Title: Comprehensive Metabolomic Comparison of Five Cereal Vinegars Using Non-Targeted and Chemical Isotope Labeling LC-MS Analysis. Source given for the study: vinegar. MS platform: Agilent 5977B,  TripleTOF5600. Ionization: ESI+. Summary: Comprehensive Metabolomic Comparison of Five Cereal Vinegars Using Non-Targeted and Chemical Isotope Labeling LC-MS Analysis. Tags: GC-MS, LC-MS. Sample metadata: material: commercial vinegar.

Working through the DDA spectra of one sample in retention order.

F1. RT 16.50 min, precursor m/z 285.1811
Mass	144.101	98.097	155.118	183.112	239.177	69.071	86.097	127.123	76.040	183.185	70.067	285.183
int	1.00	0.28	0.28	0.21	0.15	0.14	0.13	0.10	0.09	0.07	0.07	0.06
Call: Ion C14H25N2O4+, likely [M+H]+ of C14H24N2O4; structure open. Class: Carboxylic acids and derivatives. Estimated probability 0.86.
Annotated peaks: 285.183 C14H25N2O4+ precursor; 239.177 C13H23N2O2+ (CH2O2 lost); 183.185 C11H23N2+ (C3H2O4 lost); 183.112 C9H15N2O2+ (C5H10O2 lost); 155.118 C8H15N2O+ (C6H10O3 lost); 144.101 C7H14NO2+ (C7H11NO2 lost); 127.123 C7H15N2+ (C7H10O4 lost); 98.097 C6H12N+ (C8H13NO4 lost); 86.097 C5H12N+ (C9H13NO4 lost); 76.040 C2H6NO2+; 69.071 C5H9+

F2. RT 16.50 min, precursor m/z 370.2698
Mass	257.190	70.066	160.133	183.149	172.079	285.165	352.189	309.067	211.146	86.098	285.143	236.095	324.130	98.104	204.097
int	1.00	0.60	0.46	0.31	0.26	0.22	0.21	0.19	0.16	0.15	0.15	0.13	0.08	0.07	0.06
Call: Ion C19H36N3O4+, likely [M+H]+ of C19H35N3O4; structure open. Estimated probability 0.95.
Annotated peaks: 257.190 C18H25O+ (CH11N3O3 lost); 211.146 C11H19N2O2+ (C8H17NO2 lost); 204.097 C7H14N3O4+ (C12H22 lost); 183.149 C10H19N2O+ (C9H17NO3 lost); 160.133 C8H18NO2+; 86.098 C5H12N+; 70.066 C4H8N+

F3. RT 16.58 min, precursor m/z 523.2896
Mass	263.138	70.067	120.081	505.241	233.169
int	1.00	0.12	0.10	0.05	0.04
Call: Ion C29H39N4O5+, likely [M+H]+ of C29H38N4O5; structure open. Estimated probability 0.94.
Candidates for C29H38N4O5 [M+H]+, with the chance of each: 5% CCC(C)C(NC(=O)C(N)Cc1ccccc1)C(=O)N1CCCC1C(=O)NC(Cc1ccccc1)C(=O)O (in silico); 5% CC(C)CC(N)C(=O)NC(Cc1ccccc1)C(=O)N1CCCC1C(=O)NC(Cc1ccccc1)C(=O)O (in silico); 3% CC(C)CC(NC(=O)C(N)Cc1ccccc1)C(=O)N1CCCC1C(=O)NC(Cc1ccccc1)C(=O)O (in silico); 87% not listed
Annotated peaks: 263.138 C14H19N2O3+; 120.081 C8H10N+

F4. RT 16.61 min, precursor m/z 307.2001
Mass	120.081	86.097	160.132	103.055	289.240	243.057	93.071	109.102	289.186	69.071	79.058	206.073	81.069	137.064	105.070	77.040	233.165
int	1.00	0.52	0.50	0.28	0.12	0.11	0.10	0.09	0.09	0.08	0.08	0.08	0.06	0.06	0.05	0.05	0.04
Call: Ion C17H27N2O3+, likely [M+H]+ of C17H26N2O3; structure open. Class: Carboxylic acids and derivatives. Estimated probability 0.94.
Candidates for C17H26N2O3 [M+H]+, with the chance of each: 20% CCOC(=O)C(CC(C)C)NC(=O)C(N)Cc1ccccc1 (in silico); 80% not listed
Annotated peaks: 233.165 C14H21N2O+ (C3H6O2 lost); 160.132 C8H18NO2+ (C9H9NO lost); 120.081 C8H10N+ (C9H17NO3 lost); 109.102 C8H13+ (C9H14N2O3 lost); 105.070 C8H9+; 103.055 C8H7+; 86.097 C5H12N+; 81.069 C6H9+; 69.071 C5H9+

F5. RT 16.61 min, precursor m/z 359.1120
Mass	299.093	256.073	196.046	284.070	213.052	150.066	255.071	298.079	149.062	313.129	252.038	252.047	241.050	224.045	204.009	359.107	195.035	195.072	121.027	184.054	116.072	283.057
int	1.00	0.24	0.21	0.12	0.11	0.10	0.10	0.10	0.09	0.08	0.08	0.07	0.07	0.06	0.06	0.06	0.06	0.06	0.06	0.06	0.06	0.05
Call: Ion formula C19H19O7+; adduct and structure open. Estimated probability 0.91.
Annotated peaks: 299.093 C17H15O5+ (C2H4O2 lost); 241.050 C14H9O4+ (C5H10O3 lost); 121.027 C7H5O2+

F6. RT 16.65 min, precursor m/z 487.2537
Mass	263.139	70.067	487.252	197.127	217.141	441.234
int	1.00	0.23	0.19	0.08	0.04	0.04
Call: Ion formula C25H35N4O6+; adduct and structure open. Estimated probability 0.98.
Annotated peaks: 487.252 C25H35N4O6+ precursor; 263.139 C14H19N2O3+; 197.127 C10H17N2O2+

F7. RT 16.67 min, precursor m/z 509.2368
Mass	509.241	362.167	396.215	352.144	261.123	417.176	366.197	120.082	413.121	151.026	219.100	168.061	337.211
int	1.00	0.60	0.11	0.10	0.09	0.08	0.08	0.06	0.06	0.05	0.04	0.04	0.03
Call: Ion formula C25H34N4NaO6+; adduct and structure open. This ion alone may not settle the call. Estimated probability 0.96.
Annotated peaks: 509.241 C25H34N4NaO6+ precursor; 362.167 C16H25N3NaO5+ (C9H9NO lost); 352.144 C23H18N3O+ (C2H16NNaO5 lost); 219.100 C11H16NaO3+; 168.061 C3H10N3O5+

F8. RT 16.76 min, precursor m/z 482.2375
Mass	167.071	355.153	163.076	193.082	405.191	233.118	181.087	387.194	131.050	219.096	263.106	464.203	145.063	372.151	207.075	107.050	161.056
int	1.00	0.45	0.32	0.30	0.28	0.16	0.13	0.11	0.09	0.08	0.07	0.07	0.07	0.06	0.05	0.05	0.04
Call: Ion C24H36NO9+, likely [M+NH4]+ of C24H32O9; structure open. Estimated probability 0.96.
Candidates for C24H32O9 [M+NH4]+, with the chance of each: 17% COc1cc(CC(CO)C(COC(C)=O)Cc2cc(OC)c(O)c(OC)c2)cc(OC)c1O (in silico); 83% not listed
Annotated peaks: 405.191 C22H29O7+ (C2H7NO2 lost); 355.153 C21H23O5+ (C3H13NO4 lost); 263.106 C18H15O2+; 233.118 C14H17O3+; 181.087 C10H13O3+; 167.071 C9H11O3+; 163.076 C10H11O2+; 131.050 C9H7O+; 107.050 C7H7O+

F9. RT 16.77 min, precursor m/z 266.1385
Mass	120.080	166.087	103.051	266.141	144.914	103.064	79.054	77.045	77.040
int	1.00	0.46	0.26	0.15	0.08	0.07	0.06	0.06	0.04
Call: Ion formula C14H20NO4+; adduct and structure open. Class: Carboxylic acids and derivatives. Estimated probability 1.00.
Annotated peaks: 266.141 C14H20NO4+ precursor; 166.087 C9H12NO2+ (C5H8O2 lost); 120.080 C8H10N+ (C6H10O4 lost); 79.054 C6H7+ (C8H13NO4 lost); 77.040 C6H5+ (C8H15NO4 lost)

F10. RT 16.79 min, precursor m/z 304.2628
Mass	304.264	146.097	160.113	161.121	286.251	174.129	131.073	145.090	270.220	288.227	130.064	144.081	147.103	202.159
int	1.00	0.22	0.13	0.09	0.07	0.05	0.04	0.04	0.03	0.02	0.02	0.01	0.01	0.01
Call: Ion C20H34NO+, likely [M+H]+ of C20H33NO; structure open. Estimated probability 0.88.
Annotated peaks: 304.264 C20H34NO+ precursor; 286.251 C20H32N+ (H2O lost); 270.220 C19H28N+ (CH6O lost); 202.159 C14H20N+ (C6H14O lost); 174.129 C12H16N+ (C8H18O lost); 160.113 C11H14N+ (C9H20O lost); 146.097 C10H12N+ (C10H22O lost); 144.081 C10H10N+ (C10H24O lost); 130.064 C9H8N+ (C11H26O lost)

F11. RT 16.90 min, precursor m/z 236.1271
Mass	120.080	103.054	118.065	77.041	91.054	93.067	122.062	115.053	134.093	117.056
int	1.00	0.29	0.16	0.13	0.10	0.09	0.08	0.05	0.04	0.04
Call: Ion C13H18NO3+, likely [M+H]+ of C13H17NO3; structure open. Class: Carboxylic acids and derivatives. Estimated probability 0.96.
Candidates for C13H17NO3 [M+H]+, with the chance of each: 47% 2-(2-methylpropanoylamino)-3-phenylpropanoic acid, CC(C)C(=O)NC(Cc1ccccc1)C(=O)O; 3% Phe-C4:0, CCCC(=O)NC(Cc1ccccc1)C(=O)O; 50% not listed
Annotated peaks: 120.080 C8H10N+ (C5H8O3 lost); 118.065 C8H8N+ (C5H10O3 lost); 117.056 C5H9O3+ (C8H9N lost); 103.054 C8H7+ (C5H11NO3 lost); 91.054 C7H7+ (C6H11NO3 lost)

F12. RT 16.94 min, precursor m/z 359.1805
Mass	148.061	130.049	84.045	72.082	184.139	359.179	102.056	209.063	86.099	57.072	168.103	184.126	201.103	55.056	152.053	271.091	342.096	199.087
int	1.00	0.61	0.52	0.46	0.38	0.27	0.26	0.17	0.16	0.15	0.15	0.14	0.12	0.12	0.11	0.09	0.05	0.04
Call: Ion C16H27N2O7+, likely [M+H]+ of C16H26N2O7; structure open. Class: Carboxylic acids and derivatives. Estimated probability 0.97.
Annotated peaks: 359.179 C16H27N2O7+ precursor; 271.091 C11H15N2O6+ (C5H12O lost); 168.103 C9H14NO2+ (C7H13NO5 lost); 148.061 C5H10NO4+; 130.049 C5H8NO3+; 102.056 C4H8NO2+; 84.045 C4H6NO+
